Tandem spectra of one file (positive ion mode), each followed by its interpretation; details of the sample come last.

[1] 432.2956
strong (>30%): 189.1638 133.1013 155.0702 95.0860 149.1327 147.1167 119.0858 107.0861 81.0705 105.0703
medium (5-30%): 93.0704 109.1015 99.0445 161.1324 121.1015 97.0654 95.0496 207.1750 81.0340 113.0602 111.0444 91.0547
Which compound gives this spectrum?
Ion C22H42NO7+, likely [M+NH4]+ of C22H38O7; structure open. tR 8.5 min.
Assigned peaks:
81.0340 C5H5O+
81.0705 C6H9+
91.0547 C7H7+
93.0704 C7H9+
95.0496 C6H7O+
95.0860 C7H11+
97.0654 C6H9O+
99.0445 C5H7O2+
105.0703 C8H9+
107.0861 C8H11+
109.1015 C8H13+
111.0444 C6H7O2+
113.0602 C6H9O2+
119.0858 C9H11+
121.1015 C9H13+
133.1013 C10H13+
147.1167 C11H15+
149.1327 C11H17+
155.0702 C8H11O3+
161.1324 C12H17+
189.1638 C14H21+
207.1750 C14H23O+

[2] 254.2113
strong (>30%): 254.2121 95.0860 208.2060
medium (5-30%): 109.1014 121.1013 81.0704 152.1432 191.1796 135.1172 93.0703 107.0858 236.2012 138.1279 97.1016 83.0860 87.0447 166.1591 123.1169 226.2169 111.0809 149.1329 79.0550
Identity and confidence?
Composition C15H28NO2+; not identified further. tR 8.8 min.
Assigned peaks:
79.0550 C6H7+
81.0704 C6H9+
83.0860 C6H11+
87.0447 C4H7O2+
93.0703 C7H9+
95.0860 C7H11+
97.1016 C7H13+
107.0858 C8H11+
109.1014 C8H13+
111.0809 C7H11O+
121.1013 C9H13+
123.1169 C9H15+
135.1172 C10H15+
138.1279 C9H16N+
149.1329 C11H17+
152.1432 C10H18N+
166.1591 C11H20N+ loss of C4H8O2
191.1796 C14H23+ loss of CH5NO2
208.2060 C14H26N+ loss of CH2O2
226.2169 C14H28NO+ loss of CO
236.2012 C15H26NO+ loss of H2O
254.2121 precursor

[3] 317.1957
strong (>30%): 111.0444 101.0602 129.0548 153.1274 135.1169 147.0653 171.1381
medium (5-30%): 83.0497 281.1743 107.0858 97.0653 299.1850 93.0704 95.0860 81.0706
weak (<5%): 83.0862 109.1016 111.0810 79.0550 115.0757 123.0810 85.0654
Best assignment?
Composition C16H29O6+; not identified further. tR 8.4 min.
Assigned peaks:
81.0706 C6H9+
83.0497 C5H7O+
83.0862 C6H11+
93.0704 C7H9+
95.0860 C7H11+
97.0653 C6H9O+
101.0602 C5H9O2+
107.0858 C8H11+
109.1016 C8H13+
111.0444 C6H7O2+
129.0548 C6H9O3+
135.1169 C10H15+
147.0653 C6H11O4+
153.1274 C10H17O+
171.1381 C10H19O2+

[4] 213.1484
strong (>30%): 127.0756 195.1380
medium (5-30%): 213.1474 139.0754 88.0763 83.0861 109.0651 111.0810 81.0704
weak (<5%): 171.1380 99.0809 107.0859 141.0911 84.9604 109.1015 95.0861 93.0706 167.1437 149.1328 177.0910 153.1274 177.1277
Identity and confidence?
Composition C12H21O3+; not identified further. tR 8.6 min.
Assigned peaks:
81.0704 C6H9+
83.0861 C6H11+
109.0651 C7H9O+
111.0810 C7H11O+
127.0756 C7H11O2+ loss of C5H10O
139.0754 C8H11O2+ loss of C4H10O
171.1380 C10H19O2+ loss of C2H2O
195.1380 C12H19O2+ loss of H2O
213.1474 precursor

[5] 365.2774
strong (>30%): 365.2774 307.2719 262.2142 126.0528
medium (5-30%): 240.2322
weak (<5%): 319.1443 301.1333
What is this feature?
[M+Na]+ of C19H38N2O3: Lauramidopropyl betaine, CCCCCCCCCCCC(=O)NCCC[N+](C)(C)CC(=O)[O-], or an isomer much like it. Likely class: Carboxylic acids and derivatives. tR 8.5 min.
Structure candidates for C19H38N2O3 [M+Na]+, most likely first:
Lauramidopropyl betaine, CCCCCCCCCCCC(=O)NCCC[N+](C)(C)CC(=O)[O-], p=94%
none of these, p=6%
Assigned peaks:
126.0528 C4H9NNaO2+
240.2322 C15H30NO+
262.2142 C15H29NNaO+
307.2719 C17H36N2NaO+ loss of C2H2O2
365.2774 precursor

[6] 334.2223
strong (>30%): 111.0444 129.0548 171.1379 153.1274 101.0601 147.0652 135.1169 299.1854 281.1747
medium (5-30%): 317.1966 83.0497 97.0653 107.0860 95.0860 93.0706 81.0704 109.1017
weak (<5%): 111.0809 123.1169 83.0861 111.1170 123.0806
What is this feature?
Ion C16H32NO6+, likely [M+NH4]+ of C16H28O6; structure open. tR 8.4 min.
Structure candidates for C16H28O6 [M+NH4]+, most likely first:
O=C(O)CCCCCCCCCOC(=O)CCCCC(=O)O (in silico), p=17%
none of these, p=83%
Assigned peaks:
81.0704 C6H9+
83.0497 C5H7O+
93.0706 C7H9+
95.0860 C7H11+
97.0653 C6H9O+
101.0601 C5H9O2+
107.0860 C8H11+
109.1017 C8H13+
111.0444 C6H7O2+
129.0548 C6H9O3+
135.1169 C10H15+
147.0652 C6H11O4+
153.1274 C10H17O+
171.1379 C10H19O2+
281.1747 C16H25O4+ loss of 2 H2O + NH3
299.1854 C16H27O5+ loss of H2O + NH3
317.1966 C16H29O6+ loss of NH3

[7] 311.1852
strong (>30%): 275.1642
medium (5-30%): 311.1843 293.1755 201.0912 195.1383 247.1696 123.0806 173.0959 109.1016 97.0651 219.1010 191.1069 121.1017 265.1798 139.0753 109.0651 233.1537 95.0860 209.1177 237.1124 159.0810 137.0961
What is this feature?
Composition C17H27O5+; not identified further. tR 8.7 min.
Assigned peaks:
95.0860 C7H11+
97.0651 C6H9O+
109.0651 C7H9O+
109.1016 C8H13+
121.1017 C9H13+
123.0806 C8H11O+
137.0961 C9H13O+
139.0753 C8H11O2+
159.0810 C11H11O+
191.1069 C12H15O2+
195.1383 C12H19O2+
209.1177 C12H17O3+
233.1537 C15H21O2+ loss of C2H6O3
237.1124 C13H17O4+ loss of C4H10O
247.1696 C16H23O2+ loss of CH2O2 + H2O
265.1798 C16H25O3+ loss of CH2O2
275.1642 C17H23O3+ loss of 2 H2O
293.1755 C17H25O4+ loss of H2O
311.1843 precursor

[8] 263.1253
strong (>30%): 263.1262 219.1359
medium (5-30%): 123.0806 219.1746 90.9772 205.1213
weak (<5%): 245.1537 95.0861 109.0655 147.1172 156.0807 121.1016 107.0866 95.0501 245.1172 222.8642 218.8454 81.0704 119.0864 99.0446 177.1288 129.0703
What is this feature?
Ion C13H20NaO4+, likely [M+Na]+ of C13H20O4; structure open. tR 8.7 min.
Assigned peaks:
81.0704 C6H9+
95.0501 C6H7O+
95.0861 C7H11+
99.0446 C5H7O2+
107.0866 C8H11+
109.0655 C7H9O+
119.0864 C9H11+
121.1016 C9H13+
123.0806 C8H11O+
129.0703 C10H9+
147.1172 C11H15+
177.1288 C12H17O+ loss of CH3NaO3
205.1213 C11H18NaO2+ loss of C2H2O2
219.1359 C12H20NaO2+ loss of CO2
263.1262 precursor

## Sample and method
Mass spectrometer: Q Exactive
Run type: blank
Method: positive mode
Data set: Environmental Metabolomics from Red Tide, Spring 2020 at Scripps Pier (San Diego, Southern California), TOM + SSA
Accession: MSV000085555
